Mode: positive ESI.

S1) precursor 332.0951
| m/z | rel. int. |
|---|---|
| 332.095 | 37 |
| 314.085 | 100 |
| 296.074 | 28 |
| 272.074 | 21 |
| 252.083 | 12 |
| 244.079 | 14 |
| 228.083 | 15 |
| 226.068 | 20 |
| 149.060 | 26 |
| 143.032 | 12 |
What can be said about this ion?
Ion C11H19NNaO9+, likely [M+Na]+ of C11H19NO9; structure open. Retention 0.3 min.
Fragment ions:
- 332.095 precursor
- 314.085 C11H17NNaO8+ loss of H2O
- 272.074 C9H15NNaO7+ loss of C2H4O2
- 252.083 C10H15NNaO5+ loss of CH4O4
- 244.079 C8H15NNaO6+ loss of C3H4O3
- 228.083 C8H15NNaO5+ loss of C3H4O4
- 226.068 C8H13NNaO5+ loss of C3H6O4
- 143.032 C4H8NaO4+ loss of C7H11NO5
Possible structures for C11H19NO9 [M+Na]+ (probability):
- N-acetylneuraminate, CC(=O)NC1C(O)CC(O)(C(=O)O)OC1C(O)C(O)CO: 28%
- Aceneuramic acid, CC(=O)NC(C(O)CC(=O)C(=O)O)C(O)C(O)C(O)CO: 10%
- CC(=O)N(O)C1C(O)CC(O)(C(=O)O)OC1CC(O)CO: 8%
- CC(=O)NC1CC(O)(C(=O)O)OC(C(O)C(O)CO)C1O: 7%
- CC(=O)NC(O)(CC(=O)C(=O)O)CC(O)C(O)C(O)CO: 6%
- none of these: 41%

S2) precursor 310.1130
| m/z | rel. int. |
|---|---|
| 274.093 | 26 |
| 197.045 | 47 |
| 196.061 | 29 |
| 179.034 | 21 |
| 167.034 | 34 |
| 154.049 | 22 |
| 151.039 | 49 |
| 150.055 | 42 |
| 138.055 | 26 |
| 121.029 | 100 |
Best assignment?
Ion C11H20NO9+, likely [M+H]+ of C11H19NO9; structure open. Class: Organooxygen compounds. Retention 0.3 min.
Fragment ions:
- 274.093 C11H16NO7+ loss of 2 H2O
- 197.045 C9H9O5+ loss of C2H11NO4
- 196.061 C9H10NO4+ loss of C2H10O5
- 179.034 C9H7O4+ loss of C2H13NO5
- 167.034 C8H7O4+ loss of C3H13NO5
- 154.049 C7H8NO3+ loss of C4H12O6
- 151.039 C8H7O3+ loss of C3H13NO6
- 150.055 C8H8NO2+ loss of C3H12O7
- 138.055 C7H8NO2+ loss of C4H12O7
- 121.029 C7H5O2+ loss of C4H15NO7
Possible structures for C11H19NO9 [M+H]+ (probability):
- N-acetylneuraminate, CC(=O)NC1C(O)CC(O)(C(=O)O)OC1C(O)C(O)CO: 30%
- Aceneuramic acid, CC(=O)NC(C(O)CC(=O)C(=O)O)C(O)C(O)C(O)CO: 10%
- CC(=O)NC1C(O)CC(O)(C(=O)O)OC(C(O)CO)C1O: 4%
- CC(=O)NC1C(O)CC2(OC1C(O)C(O)CO)OC2(O)O: 4%
- CC(=O)NC(C(O)C(O)CO)C1OC(O)(C(=O)O)CC1O: 4%
- none of these: 48%

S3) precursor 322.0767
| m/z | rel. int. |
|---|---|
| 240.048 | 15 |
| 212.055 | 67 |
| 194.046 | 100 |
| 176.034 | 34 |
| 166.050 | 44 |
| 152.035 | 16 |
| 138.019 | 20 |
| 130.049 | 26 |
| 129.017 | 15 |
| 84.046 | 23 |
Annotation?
Ion C11H16NO10+, likely [M+H]+ of C11H15NO10; structure open. Class: Carboxylic acids and derivatives. Retention 0.4 min.
Fragment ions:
- 212.055 C9H10NO5+ loss of C2H6O5
- 194.046 C9H8NO4+ loss of C2H8O6
- 176.034 C9H6NO3+ loss of C2H10O7
- 166.050 C8H8NO3+ loss of C3H8O7
- 152.035 C7H6NO3+ loss of C4H10O7
- 138.019 C6H4NO3+ loss of C5H12O7
- 130.049 C5H8NO3+ loss of C6H8O7
- 129.017 C5H5O4+ loss of C6H11NO6
- 84.046 C4H6NO+
Possible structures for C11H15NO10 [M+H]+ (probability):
- O=C(O)CCC(NC(=O)CC(O)(CC(=O)O)C(=O)O)C(=O)O: 30%
- O=C(O)CCC(NC(=O)C(O)(CC(=O)O)CC(=O)O)C(=O)O: 23%
- NC(CCC(=O)O)C(=O)OC(CC(=O)O)(CC(=O)O)C(=O)O: 5%
- none of these: 42%

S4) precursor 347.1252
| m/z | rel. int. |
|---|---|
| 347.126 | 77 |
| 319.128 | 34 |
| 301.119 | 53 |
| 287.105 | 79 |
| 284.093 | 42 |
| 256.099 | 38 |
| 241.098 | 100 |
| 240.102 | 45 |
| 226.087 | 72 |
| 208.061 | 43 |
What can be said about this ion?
Ion formula probably C17H19N2O6+. Retention 2.8 min.
Fragment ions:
- 347.126 precursor
- 319.128 C16H19N2O5+ loss of CO
- 301.119 C16H17N2O4+ loss of CH2O2
- 287.105 C15H15N2O4+ loss of C2H4O2
- 284.093 C16H14NO4+ loss of CH5NO2
- 256.099 C15H14NO3+ loss of C2H5NO3
- 241.098 C14H13N2O2+ loss of C3H6O4
- 240.102 C15H14NO2+ loss of C2H5NO4
- 226.087 C14H12NO2+ loss of C3H7NO4
- 208.061 C10H10NO4+ loss of C7H9NO2

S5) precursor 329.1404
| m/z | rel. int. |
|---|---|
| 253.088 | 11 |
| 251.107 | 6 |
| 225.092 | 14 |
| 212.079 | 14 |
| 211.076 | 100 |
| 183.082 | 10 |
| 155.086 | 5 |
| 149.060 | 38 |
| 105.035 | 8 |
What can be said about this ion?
Ion C19H21O5+, likely [M+H]+ of C19H20O5; structure open. Retention 3.6 min.
Fragment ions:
- 253.088 C16H13O3+ loss of C3H8O2
- 251.107 C17H15O2+ loss of C2H6O3
- 225.092 C15H13O2+ loss of C4H8O3
- 211.076 C14H11O2+ loss of C5H10O3
- 183.082 C13H11O+ loss of C6H10O4
- 155.086 C12H11+ loss of C7H10O5
- 149.060 C9H9O2+ loss of C10H12O3
- 105.035 C7H5O+
Possible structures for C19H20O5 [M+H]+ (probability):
- O=C1CCc2ccc(O)c(c2)-c2cc(ccc2O)CC(O)C(O)C1: 34%
- Casuarinondiol, O=C1CCC(O)Cc2ccc(O)c(c2)-c2cc(ccc2O)CC1O: 5%
- none of these: 61%

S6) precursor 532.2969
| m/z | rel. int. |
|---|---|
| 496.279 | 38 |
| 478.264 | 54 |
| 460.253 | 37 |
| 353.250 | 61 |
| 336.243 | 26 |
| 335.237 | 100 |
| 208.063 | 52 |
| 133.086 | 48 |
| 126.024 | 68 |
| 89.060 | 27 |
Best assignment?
Ion C26H46NO8S+, likely [M+H]+ of C26H45NO8S; structure open. Retention 3.9 min.
Fragment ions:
- 496.279 C26H42NO6S+ loss of 2 H2O
- 478.264 C26H40NO5S+ loss of 3 H2O
- 460.253 C26H38NO4S+ loss of H8O4
- 335.237 C24H31O+ loss of C2H15NO7S
- 133.086 C6H13O3+
- 126.024 C2H8NO3S+
- 89.060 C4H9O2+

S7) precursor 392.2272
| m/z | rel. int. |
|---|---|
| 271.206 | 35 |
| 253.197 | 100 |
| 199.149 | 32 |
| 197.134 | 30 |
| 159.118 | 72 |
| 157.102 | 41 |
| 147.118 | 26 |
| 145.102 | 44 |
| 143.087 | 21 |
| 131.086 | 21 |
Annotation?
Ion formula probably C22H34NO3S+. Retention 4.0 min.
Fragment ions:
- 271.206 C19H27O+ loss of C3H7NO2S
- 199.149 C15H19+ loss of C7H15NO3S
- 197.134 C15H17+ loss of C7H17NO3S
- 159.118 C12H15+
- 157.102 C12H13+
- 147.118 C11H15+
- 145.102 C11H13+
- 143.087 C11H11+
- 131.086 C10H11+

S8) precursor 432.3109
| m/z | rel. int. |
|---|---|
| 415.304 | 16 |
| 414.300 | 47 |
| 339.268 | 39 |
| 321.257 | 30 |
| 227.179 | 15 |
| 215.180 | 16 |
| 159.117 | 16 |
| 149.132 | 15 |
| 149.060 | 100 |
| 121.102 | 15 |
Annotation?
Composition C26H42NO4+; not identified further. Class: Steroids and steroid derivatives. Retention 4.8 min.
Fragment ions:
- 414.300 C26H40NO3+ loss of H2O
- 339.268 C24H35O+ loss of C2H7NO3
- 321.257 C24H33+ loss of C2H9NO4
- 227.179 C17H23+
- 215.180 C16H23+
- 159.117 C12H15+
- 149.132 C11H17+
- 149.060 C9H9O2+
- 121.102 C9H13+

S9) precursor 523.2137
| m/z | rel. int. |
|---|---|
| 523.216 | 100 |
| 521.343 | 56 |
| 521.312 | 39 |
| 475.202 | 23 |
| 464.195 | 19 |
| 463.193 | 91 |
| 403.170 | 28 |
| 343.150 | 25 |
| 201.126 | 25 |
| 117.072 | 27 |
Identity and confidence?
Ion C24H36NaO11+, likely [M+Na]+ of C24H36O11; structure open. Retention 5.0 min.
Fragment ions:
- 523.216 precursor
- 463.193 C22H32NaO9+ loss of C2H4O2
- 343.150 C18H24NaO5+ loss of C6H12O6
- 117.072 C9H9+

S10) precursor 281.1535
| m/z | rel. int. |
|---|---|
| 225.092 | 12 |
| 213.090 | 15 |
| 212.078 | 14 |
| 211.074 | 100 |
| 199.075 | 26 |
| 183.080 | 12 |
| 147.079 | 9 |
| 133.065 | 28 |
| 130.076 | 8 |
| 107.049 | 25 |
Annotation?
Ion C19H21O2+, likely [M+H]+ of C19H20O2; structure open. Retention 5.1 min.
Fragment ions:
- 225.092 C15H13O2+ loss of C4H8
- 213.090 C14H13O2+ loss of C5H8
- 211.074 C14H11O2+ loss of C5H10
- 199.075 C13H11O2+ loss of C6H10
- 183.080 C13H11O+ loss of C6H10O
- 147.079 C10H11O+ loss of C9H10O
- 133.065 C9H9O+ loss of C10H12O
- 107.049 C7H7O+ loss of C12H14O
Possible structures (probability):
- Oc1ccc2cc1Oc1ccc(cc1)CCCC=CCC2 as [M+H]+: 45%
- Acerogenin B, Oc1ccc2cc1Oc1ccc(cc1)CCCCC(O)CC2 as [M+H-H2O]+: 3%
- none of these: 52%

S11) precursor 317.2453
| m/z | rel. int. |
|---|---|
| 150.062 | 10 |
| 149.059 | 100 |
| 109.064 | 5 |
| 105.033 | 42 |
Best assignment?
Composition C21H33O2+; not identified further. Retention 5.8 min.
Fragment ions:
- 149.059 C9H9O2+ loss of C12H24
- 109.064 C7H9O+
- 105.033 C7H5O+

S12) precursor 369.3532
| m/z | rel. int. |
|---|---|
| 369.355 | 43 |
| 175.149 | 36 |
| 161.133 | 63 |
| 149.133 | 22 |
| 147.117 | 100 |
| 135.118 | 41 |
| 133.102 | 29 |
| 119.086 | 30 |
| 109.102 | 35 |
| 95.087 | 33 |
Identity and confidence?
Composition C27H45+; not identified further. Retention 10.5 min.
Fragment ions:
- 369.355 precursor
- 175.149 C13H19+ loss of C14H26
- 161.133 C12H17+
- 149.133 C11H17+
- 147.117 C11H15+
- 135.118 C10H15+
- 133.102 C10H13+
- 119.086 C9H11+
- 109.102 C8H13+
- 95.087 C7H11+

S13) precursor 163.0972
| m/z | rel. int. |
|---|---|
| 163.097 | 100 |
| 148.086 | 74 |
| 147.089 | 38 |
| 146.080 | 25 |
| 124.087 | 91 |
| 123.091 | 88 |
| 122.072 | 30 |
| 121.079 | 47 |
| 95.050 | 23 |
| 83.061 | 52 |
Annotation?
Composition C8H11N4+; not identified further. Retention 12.2 min.
Fragment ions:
- 163.097 precursor
- 124.087 C6H10N3+ loss of C2HN
- 123.091 C7H11N2+ loss of CN2
- 122.072 C6H8N3+ loss of C2H3N
- 83.061 C4H7N2+ loss of C4H4N2

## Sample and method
Sample origin: Homo sapiens
Instrument: maXis
Preparation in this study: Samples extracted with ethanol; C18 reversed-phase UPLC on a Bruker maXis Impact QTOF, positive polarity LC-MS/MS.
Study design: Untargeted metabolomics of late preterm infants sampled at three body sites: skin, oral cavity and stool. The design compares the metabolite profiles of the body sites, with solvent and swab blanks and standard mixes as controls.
Material: feces
Method: C18 RP-UPLC maXis Impact positive mode
Clinical group: healthy late preterm infant
Keywords: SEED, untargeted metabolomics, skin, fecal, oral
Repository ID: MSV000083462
